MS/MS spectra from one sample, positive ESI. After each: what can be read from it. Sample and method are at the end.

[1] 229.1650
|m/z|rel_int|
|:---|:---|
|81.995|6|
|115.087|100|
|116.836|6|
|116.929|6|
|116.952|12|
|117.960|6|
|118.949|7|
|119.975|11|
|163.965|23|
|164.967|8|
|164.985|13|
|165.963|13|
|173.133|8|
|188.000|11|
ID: Ion formula C10H21N4O2+; adduct and structure open. (p = 0.99). RT 7.2 min.
Annotated peaks: 115.087 C5H11N2O+

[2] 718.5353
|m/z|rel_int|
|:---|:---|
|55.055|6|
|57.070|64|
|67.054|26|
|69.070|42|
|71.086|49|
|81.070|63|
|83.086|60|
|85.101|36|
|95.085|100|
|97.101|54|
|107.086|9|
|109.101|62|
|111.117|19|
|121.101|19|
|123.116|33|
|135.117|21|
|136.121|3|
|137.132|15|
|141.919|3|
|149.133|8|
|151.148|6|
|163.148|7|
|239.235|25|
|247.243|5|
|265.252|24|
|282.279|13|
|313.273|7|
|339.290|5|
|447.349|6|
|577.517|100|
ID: phosphatidylethanolamine; PE 34:1; C39H76NO8P; [M+H]+. Only the total of carbons and double bonds is known. RT 7.3 min.
Annotated peaks: 55.055 C4H7+ | 57.070 C4H9+ | 67.054 C5H7+ | 69.070 C5H9+ | 71.086 C5H11+ | 81.070 C6H9+ | 83.086 C6H11+ | 85.101 C6H13+ | 95.085 C7H11+ | 97.101 C7H13+ | 107.086 C8H11+ | 109.101 C8H13+ | 111.117 C8H15+ | 121.101 C9H13+ | 123.116 C9H15+ | 135.117 C10H15+ | 137.132 C10H17+ | 149.133 C11H17+ | 151.148 C11H19+ | 163.148 C12H19+ | 247.243 C18H31+ | 265.252 C18H33O+ | 282.279 C18H36NO+ | 313.273 C19H37O3+ | 339.290 C21H39O3+ | 577.517 C37H69O4+

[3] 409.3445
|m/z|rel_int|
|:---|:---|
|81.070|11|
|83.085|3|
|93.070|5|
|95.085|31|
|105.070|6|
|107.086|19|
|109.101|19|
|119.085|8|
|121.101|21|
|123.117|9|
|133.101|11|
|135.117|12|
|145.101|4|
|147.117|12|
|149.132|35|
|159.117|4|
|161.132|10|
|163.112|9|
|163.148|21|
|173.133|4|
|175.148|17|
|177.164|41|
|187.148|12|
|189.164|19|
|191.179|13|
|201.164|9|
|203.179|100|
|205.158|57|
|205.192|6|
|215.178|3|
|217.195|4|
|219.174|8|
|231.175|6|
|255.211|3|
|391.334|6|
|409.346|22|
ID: Ion formula C29H45O+; adduct and structure open. Class: Prenol lipids. (p = 0.99). RT 7.3 min.
Annotated peaks: 81.070 C6H9+ | 93.070 C7H9+ | 95.085 C7H11+ | 105.070 C8H9+ | 107.086 C8H11+ | 109.101 C8H13+ | 119.085 C9H11+ | 121.101 C9H13+ | 123.117 C9H15+ | 133.101 C10H13+ | 135.117 C10H15+ | 145.101 C11H13+ | 147.117 C11H15+ | 149.132 C11H17+ | 159.117 C12H15+ | 161.132 C12H17+ | 163.112 C11H15O+ | 163.148 C12H19+ | 173.133 C13H17+ | 175.148 C13H19+ | 177.164 C13H21+ | 187.148 C14H19+ | 189.164 C14H21+ | 191.179 C14H23+ | 201.164 C15H21+ | 203.179 C15H23+ | 205.158 C14H21O+ | 217.195 C16H25+ | 219.174 C15H23O+ | 231.175 C16H23O+ | 391.334 C29H43+ (H2O lost) | 409.346 precursor

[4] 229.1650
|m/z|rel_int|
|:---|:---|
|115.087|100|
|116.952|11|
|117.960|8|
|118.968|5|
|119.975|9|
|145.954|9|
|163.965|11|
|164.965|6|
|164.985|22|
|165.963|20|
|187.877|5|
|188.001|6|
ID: Ion formula C10H21N4O2+; adduct and structure open. (p = 0.99). RT 7.3 min.
Annotated peaks: 115.087 C5H11N2O+

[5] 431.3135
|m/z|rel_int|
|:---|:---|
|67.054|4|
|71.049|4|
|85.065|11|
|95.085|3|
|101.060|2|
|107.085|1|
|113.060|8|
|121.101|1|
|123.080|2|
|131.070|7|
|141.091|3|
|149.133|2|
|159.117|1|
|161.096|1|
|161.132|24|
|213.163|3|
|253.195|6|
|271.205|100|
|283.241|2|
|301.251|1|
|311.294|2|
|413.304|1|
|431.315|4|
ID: Ion formula C27H43O4+; adduct and structure open. (p = 1.00). RT 7.3 min.
Annotated peaks: 85.065 C5H9O+ | 113.060 C6H9O2+ | 131.070 C6H11O3+ | 161.132 C12H17+ | 253.195 C19H25+ | 271.205 C19H27O+ | 431.315 precursor

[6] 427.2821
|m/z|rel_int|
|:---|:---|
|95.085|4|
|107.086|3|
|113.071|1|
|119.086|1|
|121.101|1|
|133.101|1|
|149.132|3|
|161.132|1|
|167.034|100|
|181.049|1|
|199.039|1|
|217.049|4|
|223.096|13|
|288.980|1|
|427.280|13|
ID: Ion formula C27H39O4+; adduct and structure open. Class: Prenol lipids. (p = 0.97). RT 7.3 min.
Annotated peaks: 167.034 C8H7O4+ | 223.096 C12H15O4+ | 427.280 precursor

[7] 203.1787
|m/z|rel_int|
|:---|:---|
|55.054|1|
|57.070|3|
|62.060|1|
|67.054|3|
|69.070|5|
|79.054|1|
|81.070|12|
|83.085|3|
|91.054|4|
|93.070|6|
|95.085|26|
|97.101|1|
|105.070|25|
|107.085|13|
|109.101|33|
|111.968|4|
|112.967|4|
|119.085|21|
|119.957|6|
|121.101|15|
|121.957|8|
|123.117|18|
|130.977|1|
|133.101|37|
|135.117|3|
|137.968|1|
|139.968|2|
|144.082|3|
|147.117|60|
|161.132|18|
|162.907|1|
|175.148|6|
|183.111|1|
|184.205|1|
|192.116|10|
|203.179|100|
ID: Ion formula C15H23+; adduct and structure open. (p = 1.00). RT 7.4 min.
Annotated peaks: 57.070 C4H9+ | 67.054 C5H7+ | 69.070 C5H9+ | 81.070 C6H9+ | 83.085 C6H11+ | 91.054 C7H7+ | 93.070 C7H9+ | 95.085 C7H11+ | 105.070 C8H9+ (C7H14 lost) | 107.085 C8H11+ (C7H12 lost) | 109.101 C8H13+ (C7H10 lost) | 119.085 C9H11+ (C6H12 lost) | 121.101 C9H13+ (C6H10 lost) | 123.117 C9H15+ (C6H8 lost) | 133.101 C10H13+ (C5H10 lost) | 135.117 C10H15+ (C5H8 lost) | 147.117 C11H15+ (C4H8 lost) | 161.132 C12H17+ (C3H6 lost) | 175.148 C13H19+ (C2H4 lost) | 203.179 precursor

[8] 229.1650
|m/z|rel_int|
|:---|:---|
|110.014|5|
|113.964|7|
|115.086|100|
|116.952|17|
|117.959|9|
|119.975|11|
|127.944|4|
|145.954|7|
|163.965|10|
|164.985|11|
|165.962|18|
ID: Ion formula C10H21N4O2+; adduct and structure open. (p = 0.99). RT 7.4 min.
Annotated peaks: 115.086 C5H11N2O+

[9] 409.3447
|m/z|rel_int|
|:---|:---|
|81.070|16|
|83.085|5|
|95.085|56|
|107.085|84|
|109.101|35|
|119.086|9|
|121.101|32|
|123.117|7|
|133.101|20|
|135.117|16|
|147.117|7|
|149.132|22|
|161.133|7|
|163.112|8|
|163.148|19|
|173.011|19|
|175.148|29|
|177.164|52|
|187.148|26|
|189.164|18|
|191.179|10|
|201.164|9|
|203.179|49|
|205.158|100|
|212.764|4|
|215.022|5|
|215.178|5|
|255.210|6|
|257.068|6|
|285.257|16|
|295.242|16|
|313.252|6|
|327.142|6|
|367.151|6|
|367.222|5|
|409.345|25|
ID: Ion formula C29H45O+; adduct and structure open. (p = 0.99). RT 7.4 min.
Chance of each structure for C29H44O [M+H]+: 24-Norursa-3,12-dien-11-one, CC1=CCCC2(C)C1CCC1(C)C2C(=O)C=C2C3C(C)C(C)CCC3(C)CCC21C, p=0.16 | CC1(C)CCC2=C(C1)C1=CCC3C4(C)CCC(=O)C(C)(C)C4CCC3(C)C1(C)CC2 (in silico), p=0.03 | something else, p=0.81
Annotated peaks: 81.070 C6H9+ | 83.085 C6H11+ | 95.085 C7H11+ | 107.085 C8H11+ | 109.101 C8H13+ | 119.086 C9H11+ | 121.101 C9H13+ | 123.117 C9H15+ | 133.101 C10H13+ | 135.117 C10H15+ | 147.117 C11H15+ | 149.132 C11H17+ | 161.133 C12H17+ | 163.112 C11H15O+ | 163.148 C12H19+ | 175.148 C13H19+ | 177.164 C13H21+ | 187.148 C14H19+ | 189.164 C14H21+ | 191.179 C14H23+ | 201.164 C15H21+ | 203.179 C15H23+ | 205.158 C14H21O+ | 215.178 C16H23+ | 255.210 C19H27+ | 285.257 C21H33+ | 295.242 C22H31+ | 313.252 C22H33O+ (C7H12 lost) | 409.345 precursor

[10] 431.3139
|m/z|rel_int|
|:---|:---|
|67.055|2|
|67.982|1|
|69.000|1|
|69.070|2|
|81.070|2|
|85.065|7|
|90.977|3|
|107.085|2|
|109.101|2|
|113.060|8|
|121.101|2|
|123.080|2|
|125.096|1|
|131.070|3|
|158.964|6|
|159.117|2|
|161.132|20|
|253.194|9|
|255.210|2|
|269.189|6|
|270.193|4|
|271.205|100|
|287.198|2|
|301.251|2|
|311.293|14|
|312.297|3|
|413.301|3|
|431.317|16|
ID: Ion formula C27H43O4+; adduct and structure open. Class: Steroids and steroid derivatives. (p = 1.00). RT 7.4 min.
Annotated peaks: 85.065 C5H9O+ | 113.060 C6H9O2+ | 161.132 C12H17+ | 253.194 C19H25+ | 271.205 C19H27O+ | 311.293 C20H39O2+ | 431.317 precursor

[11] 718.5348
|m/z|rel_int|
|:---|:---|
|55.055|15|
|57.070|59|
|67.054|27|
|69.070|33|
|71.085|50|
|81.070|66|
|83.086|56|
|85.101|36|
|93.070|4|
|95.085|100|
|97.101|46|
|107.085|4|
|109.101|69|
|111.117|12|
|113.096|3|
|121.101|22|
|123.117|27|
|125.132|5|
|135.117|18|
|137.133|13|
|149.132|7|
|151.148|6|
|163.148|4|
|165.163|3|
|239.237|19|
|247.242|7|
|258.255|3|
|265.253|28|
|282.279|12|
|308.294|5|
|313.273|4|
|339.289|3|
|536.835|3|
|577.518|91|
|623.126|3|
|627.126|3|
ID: PE 34:1, C39H76NO8P, [M+H]+; phosphatidylethanolamine by its class-specific fragments. Only the total of carbons and double bonds is known. RT 7.5 min.
Annotated peaks: 55.055 C4H7+ | 57.070 C4H9+ | 67.054 C5H7+ | 69.070 C5H9+ | 71.085 C5H11+ | 81.070 C6H9+ | 83.086 C6H11+ | 85.101 C6H13+ | 95.085 C7H11+ | 97.101 C7H13+ | 107.085 C8H11+ | 109.101 C8H13+ | 111.117 C8H15+ | 121.101 C9H13+ | 123.117 C9H15+ | 125.132 C9H17+ | 135.117 C10H15+ | 137.133 C10H17+ | 149.132 C11H17+ | 151.148 C11H19+ | 239.237 C16H31O+ | 247.242 C18H31+ | 265.253 C18H33O+ | 282.279 C18H36NO+ | 308.294 C20H38NO+ | 313.273 C19H37O3+ | 577.518 C37H69O4+

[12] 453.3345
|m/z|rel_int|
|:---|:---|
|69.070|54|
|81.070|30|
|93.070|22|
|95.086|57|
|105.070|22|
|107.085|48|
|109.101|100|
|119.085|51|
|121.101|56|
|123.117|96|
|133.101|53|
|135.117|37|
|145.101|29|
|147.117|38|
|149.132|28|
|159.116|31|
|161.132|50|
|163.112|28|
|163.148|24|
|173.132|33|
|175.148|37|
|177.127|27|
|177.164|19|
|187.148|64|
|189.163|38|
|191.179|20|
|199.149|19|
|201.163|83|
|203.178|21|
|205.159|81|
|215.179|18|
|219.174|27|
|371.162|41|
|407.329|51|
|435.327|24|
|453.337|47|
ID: Ion formula C30H45O3+; adduct and structure open. Class: Prenol lipids. (p = 1.00). RT 7.5 min.
Annotated peaks: 69.070 C5H9+ | 81.070 C6H9+ | 93.070 C7H9+ | 95.086 C7H11+ | 105.070 C8H9+ | 107.085 C8H11+ | 109.101 C8H13+ | 119.085 C9H11+ | 121.101 C9H13+ | 123.117 C9H15+ | 133.101 C10H13+ | 135.117 C10H15+ | 145.101 C11H13+ | 147.117 C11H15+ | 149.132 C11H17+ | 159.116 C12H15+ | 161.132 C12H17+ | 163.112 C11H15O+ | 163.148 C12H19+ | 173.132 C13H17+ | 175.148 C13H19+ | 177.127 C12H17O+ | 177.164 C13H21+ | 187.148 C14H19+ | 189.163 C14H21+ | 191.179 C14H23+ | 199.149 C15H19+ | 201.163 C15H21+ | 203.178 C15H23+ | 205.159 C14H21O+ | 215.179 C16H23+ | 219.174 C15H23O+ | 407.329 C29H43O+ (CH2O2 lost) | 435.327 C30H43O2+ (H2O lost) | 453.337 precursor

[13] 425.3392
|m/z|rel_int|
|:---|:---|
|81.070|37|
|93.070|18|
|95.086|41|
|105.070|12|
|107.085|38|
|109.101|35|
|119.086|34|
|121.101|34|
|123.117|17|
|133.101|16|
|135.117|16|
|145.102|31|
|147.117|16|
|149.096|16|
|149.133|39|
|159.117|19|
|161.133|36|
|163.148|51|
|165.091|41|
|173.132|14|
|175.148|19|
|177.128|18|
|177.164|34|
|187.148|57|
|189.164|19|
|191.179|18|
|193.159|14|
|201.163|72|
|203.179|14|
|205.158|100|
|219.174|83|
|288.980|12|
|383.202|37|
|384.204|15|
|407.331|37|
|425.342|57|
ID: C29H45O2+; most likely C29H44O2 as [M+H]+. No structure assigned. Class: Prenol lipids. (p = 0.91). RT 7.6 min.
Chance of each structure for C29H44O2 [M+H]+: CC1(C)CCC2=C(C1)C1CCC3C4(C)CCC(=O)C(C)(C)C4CCC3(C)C1(C)CC2=O (in silico), p=0.11 | CC1CCC2(C=O)CCC3(C)C(=CCC4C5(C)CCC(=O)C(C)(C)C5CCC43C)C2C1, p=0.05 | something else, p=0.84
Annotated peaks: 81.070 C6H9+ | 93.070 C7H9+ | 95.086 C7H11+ | 105.070 C8H9+ | 107.085 C8H11+ | 109.101 C8H13+ | 119.086 C9H11+ | 121.101 C9H13+ | 123.117 C9H15+ | 133.101 C10H13+ | 135.117 C10H15+ | 145.102 C11H13+ | 147.117 C11H15+ | 149.096 C10H13O+ | 149.133 C11H17+ | 159.117 C12H15+ | 161.133 C12H17+ | 163.148 C12H19+ | 165.091 C10H13O2+ | 173.132 C13H17+ | 175.148 C13H19+ | 177.128 C12H17O+ | 177.164 C13H21+ | 187.148 C14H19+ | 189.164 C14H21+ | 191.179 C14H23+ | 193.159 C13H21O+ | 201.163 C15H21+ | 203.179 C15H23+ | 205.158 C14H21O+ | 219.174 C15H23O+ | 407.331 C29H43O+ (H2O lost) | 425.342 precursor

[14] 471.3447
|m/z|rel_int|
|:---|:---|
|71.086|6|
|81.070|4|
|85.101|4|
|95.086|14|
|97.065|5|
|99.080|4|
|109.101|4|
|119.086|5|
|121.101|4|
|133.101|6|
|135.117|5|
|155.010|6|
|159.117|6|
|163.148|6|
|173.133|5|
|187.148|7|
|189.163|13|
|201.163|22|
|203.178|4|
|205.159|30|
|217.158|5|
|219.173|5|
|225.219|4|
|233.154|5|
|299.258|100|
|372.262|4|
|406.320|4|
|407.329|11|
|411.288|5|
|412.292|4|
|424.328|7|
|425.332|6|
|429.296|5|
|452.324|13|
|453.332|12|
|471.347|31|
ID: Ion formula C30H47O4+; adduct and structure open. Class: Prenol lipids. (p = 1.00). RT 7.6 min.
Annotated peaks: 71.086 C5H11+ | 81.070 C6H9+ | 85.101 C6H13+ | 95.086 C7H11+ | 97.065 C6H9O+ | 99.080 C6H11O+ | 109.101 C8H13+ | 119.086 C9H11+ | 133.101 C10H13+ | 135.117 C10H15+ | 159.117 C12H15+ | 163.148 C12H19+ | 173.133 C13H17+ | 187.148 C14H19+ | 189.163 C14H21+ | 201.163 C15H21+ | 205.159 C14H21O+ | 217.158 C15H21O+ | 219.173 C15H23O+ | 233.154 C15H21O2+ | 299.258 C18H35O3+ | 407.329 C29H43O+ (CH2O2 + H2O lost) | 411.288 C27H39O3+ (C3H8O lost) | 471.347 precursor

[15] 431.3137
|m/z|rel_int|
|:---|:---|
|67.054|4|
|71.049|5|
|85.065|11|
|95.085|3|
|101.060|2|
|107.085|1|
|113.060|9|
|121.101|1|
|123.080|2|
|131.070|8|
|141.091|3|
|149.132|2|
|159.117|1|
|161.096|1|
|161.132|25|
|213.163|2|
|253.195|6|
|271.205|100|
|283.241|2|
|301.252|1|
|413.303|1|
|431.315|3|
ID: Ion formula C27H43O4+; adduct and structure open. Class: Steroids and steroid derivatives. (p = 1.00). RT 7.6 min.
Annotated peaks: 71.049 C4H7O+ | 85.065 C5H9O+ | 113.060 C6H9O2+ | 131.070 C6H11O3+ | 161.132 C12H17+ | 253.195 C19H25+ | 271.205 C19H27O+ | 431.315 precursor

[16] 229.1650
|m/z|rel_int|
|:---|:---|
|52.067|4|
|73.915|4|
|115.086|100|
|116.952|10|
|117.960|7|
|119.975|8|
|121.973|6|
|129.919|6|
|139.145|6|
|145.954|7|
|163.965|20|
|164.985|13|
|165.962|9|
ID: Ion formula C10H21N4O2+; adduct and structure open. (p = 0.99). RT 7.6 min.
Annotated peaks: 115.086 C5H11N2O+

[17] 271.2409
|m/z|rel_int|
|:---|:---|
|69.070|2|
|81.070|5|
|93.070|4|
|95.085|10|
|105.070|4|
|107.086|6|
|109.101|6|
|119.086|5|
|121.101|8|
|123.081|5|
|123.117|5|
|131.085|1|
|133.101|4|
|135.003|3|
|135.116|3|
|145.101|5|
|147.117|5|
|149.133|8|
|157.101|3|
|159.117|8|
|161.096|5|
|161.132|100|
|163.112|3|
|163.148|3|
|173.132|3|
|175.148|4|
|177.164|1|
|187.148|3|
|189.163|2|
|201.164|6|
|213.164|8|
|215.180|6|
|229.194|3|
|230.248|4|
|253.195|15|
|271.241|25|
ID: Ion formula C20H31+; adduct and structure open. (p = 1.00). RT 7.6 min.
Annotated peaks: 81.070 C6H9+ | 93.070 C7H9+ | 95.085 C7H11+ | 107.086 C8H11+ | 109.101 C8H13+ | 119.086 C9H11+ | 121.101 C9H13+ | 123.117 C9H15+ | 133.101 C10H13+ | 145.101 C11H13+ | 147.117 C11H15+ | 149.133 C11H17+ | 159.117 C12H15+ | 161.132 C12H17+ | 175.148 C13H19+ (C7H12 lost) | 201.164 C15H21+ (C5H10 lost) | 213.164 C16H21+ (C4H10 lost) | 215.180 C16H23+ (C4H8 lost) | 271.241 precursor

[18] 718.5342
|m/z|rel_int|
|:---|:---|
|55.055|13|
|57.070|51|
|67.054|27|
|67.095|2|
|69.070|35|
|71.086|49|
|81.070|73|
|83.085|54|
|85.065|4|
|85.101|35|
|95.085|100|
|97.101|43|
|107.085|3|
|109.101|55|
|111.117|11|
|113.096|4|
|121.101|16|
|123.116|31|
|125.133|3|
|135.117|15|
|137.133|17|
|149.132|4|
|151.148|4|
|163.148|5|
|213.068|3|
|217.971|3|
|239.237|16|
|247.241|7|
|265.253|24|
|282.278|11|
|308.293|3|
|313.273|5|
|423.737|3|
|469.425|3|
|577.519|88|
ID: Lipid: PE 34:1 (C39H76NO8P, [M+H]+). Only the total of carbons and double bonds is known. RT 7.6 min.
Annotated peaks: 55.055 C4H7+ | 57.070 C4H9+ | 67.054 C5H7+ | 69.070 C5H9+ | 71.086 C5H11+ | 81.070 C6H9+ | 83.085 C6H11+ | 85.101 C6H13+ | 95.085 C7H11+ | 97.101 C7H13+ | 109.101 C8H13+ | 111.117 C8H15+ | 121.101 C9H13+ | 123.116 C9H15+ | 135.117 C10H15+ | 137.133 C10H17+ | 149.132 C11H17+ | 163.148 C12H19+ | 239.237 C16H31O+ | 247.241 C18H31+ | 265.253 C18H33O+ | 282.278 C18H36NO+ | 313.273 C19H37O3+ | 577.519 C37H69O4+

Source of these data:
Organism listed for the study: Mammalia
MS platform: Q Exactive
Method: LC-MS/MS, Q Exactive, DDA
Title: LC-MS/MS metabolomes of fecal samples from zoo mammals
Keywords: Feces
